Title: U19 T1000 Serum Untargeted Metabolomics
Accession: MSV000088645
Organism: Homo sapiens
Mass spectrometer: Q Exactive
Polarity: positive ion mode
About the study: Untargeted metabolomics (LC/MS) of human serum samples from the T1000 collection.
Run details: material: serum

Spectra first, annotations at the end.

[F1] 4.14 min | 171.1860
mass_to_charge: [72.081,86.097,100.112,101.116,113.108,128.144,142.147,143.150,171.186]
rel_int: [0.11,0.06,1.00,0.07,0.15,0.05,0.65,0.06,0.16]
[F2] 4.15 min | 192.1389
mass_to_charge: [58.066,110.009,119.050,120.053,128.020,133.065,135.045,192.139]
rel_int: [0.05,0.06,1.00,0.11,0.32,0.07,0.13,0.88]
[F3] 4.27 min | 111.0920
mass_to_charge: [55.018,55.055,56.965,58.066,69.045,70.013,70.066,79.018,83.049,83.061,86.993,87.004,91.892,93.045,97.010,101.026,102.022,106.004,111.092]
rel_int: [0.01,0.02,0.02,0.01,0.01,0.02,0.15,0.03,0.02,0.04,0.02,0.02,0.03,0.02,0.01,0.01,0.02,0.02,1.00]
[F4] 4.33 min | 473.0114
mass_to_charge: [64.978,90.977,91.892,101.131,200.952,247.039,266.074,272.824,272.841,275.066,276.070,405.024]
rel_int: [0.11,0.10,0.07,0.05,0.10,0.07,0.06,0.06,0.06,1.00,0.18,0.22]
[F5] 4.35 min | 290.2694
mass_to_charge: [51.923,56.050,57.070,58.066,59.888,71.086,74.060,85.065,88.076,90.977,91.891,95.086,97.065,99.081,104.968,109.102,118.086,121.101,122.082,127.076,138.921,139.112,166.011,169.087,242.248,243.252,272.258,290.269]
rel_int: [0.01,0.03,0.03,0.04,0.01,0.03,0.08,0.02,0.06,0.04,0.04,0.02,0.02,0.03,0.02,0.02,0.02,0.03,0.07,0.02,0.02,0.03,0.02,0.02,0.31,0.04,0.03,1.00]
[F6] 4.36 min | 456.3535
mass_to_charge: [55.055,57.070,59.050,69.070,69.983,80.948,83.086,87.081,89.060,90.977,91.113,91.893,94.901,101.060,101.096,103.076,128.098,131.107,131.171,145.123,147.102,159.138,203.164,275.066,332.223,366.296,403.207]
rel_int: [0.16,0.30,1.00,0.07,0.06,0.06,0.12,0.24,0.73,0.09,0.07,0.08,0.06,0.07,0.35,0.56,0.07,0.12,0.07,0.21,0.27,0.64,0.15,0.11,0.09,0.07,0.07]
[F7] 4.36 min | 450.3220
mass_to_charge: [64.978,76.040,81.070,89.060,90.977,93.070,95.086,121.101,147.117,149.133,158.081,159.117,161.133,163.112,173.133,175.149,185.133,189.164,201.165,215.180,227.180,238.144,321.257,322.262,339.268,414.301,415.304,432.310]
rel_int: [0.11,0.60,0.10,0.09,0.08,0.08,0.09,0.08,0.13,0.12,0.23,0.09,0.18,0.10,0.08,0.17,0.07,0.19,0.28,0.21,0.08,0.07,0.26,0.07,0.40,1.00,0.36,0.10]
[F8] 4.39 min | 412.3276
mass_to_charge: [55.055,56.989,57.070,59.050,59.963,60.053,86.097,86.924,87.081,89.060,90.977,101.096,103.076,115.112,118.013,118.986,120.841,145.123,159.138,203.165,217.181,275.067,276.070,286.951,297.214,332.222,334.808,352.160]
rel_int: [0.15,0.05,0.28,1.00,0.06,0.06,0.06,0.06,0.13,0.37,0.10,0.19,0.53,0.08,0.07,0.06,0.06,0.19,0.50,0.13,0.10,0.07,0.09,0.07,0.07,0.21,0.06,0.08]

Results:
F1 (171.1860): Ion C10H23N2+, likely [M+H]+ of C10H22N2; structure open.
Assigned peaks: m/z 171.186 precursor; m/z 128.144 C8H18N+ loss of C2H5N; m/z 113.108 C6H13N2+ loss of C4H10; m/z 100.112 C6H14N+ loss of C4H9N; m/z 86.097 C5H12N+ loss of C5H11N; m/z 72.081 C4H10N+ loss of C6H13N
Ranked candidates for C10H22N2 [M+H]+: N,N,N',N'-tetraethylethene-1,2-diamine, CCN(C=CN(CC)CC)CC, p=0.17; not listed, p=0.83
F2 (192.1389): The ion is C12H18NO+. Class: Benzene and substituted derivatives.
Assigned peaks: m/z 192.139 precursor; m/z 133.065 C9H9O+ loss of C3H9N; m/z 119.050 C8H7O+ loss of C4H11N; m/z 58.066 C3H8N+
F3 (111.0920): The ion is C6H11N2+.
Assigned peaks: m/z 111.092 precursor; m/z 83.061 C4H7N2+ loss of C2H4; m/z 70.066 C4H8N+ loss of C2H3N; m/z 69.045 C3H5N2+ loss of C3H6; m/z 58.066 C3H8N+ loss of C3H3N; m/z 55.055 C4H7+ loss of C2H4N2
F4 (473.0114): No confident match or formula.
F5 (290.2694): The ion is C16H36NO3+. Class: Organonitrogen compounds.
Assigned peaks: m/z 290.269 precursor; m/z 272.258 C16H34NO2+ loss of H2O; m/z 242.248 C15H32NO+ loss of CH4O2; m/z 139.112 C9H15O+; m/z 127.076 C7H11O2+; m/z 122.082 C4H12NO3+; m/z 121.101 C9H13+; m/z 118.086 C5H12NO2+; m/z 109.102 C8H13+; m/z 99.081 C6H11O+; m/z 97.065 C6H9O+; m/z 95.086 C7H11+; m/z 88.076 C4H10NO+; m/z 85.065 C5H9O+; m/z 74.060 C3H8NO+; m/z 71.086 C5H11+; m/z 58.066 C3H8N+; m/z 57.070 C4H9+; m/z 56.050 C3H6N+
F6 (456.3535): Ion C22H50NO8+, likely [M+NH4]+ of C22H46O8; structure open. Class: Organooxygen compounds.
Assigned peaks: m/z 203.164 C11H23O3+; m/z 159.138 C9H19O2+; m/z 147.102 C7H15O3+; m/z 145.123 C8H17O2+; m/z 131.107 C7H15O2+; m/z 103.076 C5H11O2+; m/z 101.096 C6H13O+; m/z 101.060 C5H9O2+; m/z 89.060 C4H9O2+; m/z 87.081 C5H11O+; m/z 83.086 C6H11+; m/z 69.070 C5H9+; m/z 59.050 C3H7O+; m/z 57.070 C4H9+; m/z 55.055 C4H7+
F7 (450.3220): C26H43NO5, [M+H]+: Glycoursodeoxycholic acid or an isomer (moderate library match). CC(CCC(=O)NCC(=O)O)C1CCC2C3C(O)CC4CC(O)CCC4(C)C3CCC12C. Belongs to Lipids and lipid-like molecules / Steroids and steroid derivatives.
Assigned peaks: m/z 414.301 C26H40NO3+ loss of 2 H2O; m/z 339.268 C24H35O+; m/z 238.144 C13H20NO3+; m/z 227.180 C17H23+; m/z 215.180 C16H23+; m/z 201.165 C15H21+; m/z 189.164 C14H21+; m/z 185.133 C14H17+; m/z 175.149 C13H19+; m/z 173.133 C13H17+; m/z 163.112 C11H15O+; m/z 161.133 C12H17+; m/z 159.117 C12H15+; m/z 158.081 C7H12NO3+; m/z 149.133 C11H17+; m/z 147.117 C11H15+; m/z 121.101 C9H13+; m/z 95.086 C7H11+; m/z 93.070 C7H9+; m/z 81.070 C6H9+; m/z 76.040 C2H6NO2+
F8 (412.3276): Ion C20H46NO7+, likely [M+NH4]+ of C20H42O7; structure open.
Assigned peaks: m/z 217.181 C12H25O3+; m/z 203.165 C11H23O3+; m/z 159.138 C9H19O2+; m/z 145.123 C8H17O2+; m/z 115.112 C7H15O+; m/z 103.076 C5H11O2+; m/z 101.096 C6H13O+; m/z 89.060 C4H9O2+; m/z 87.081 C5H11O+; m/z 59.050 C3H7O+; m/z 57.070 C4H9+; m/z 55.055 C4H7+
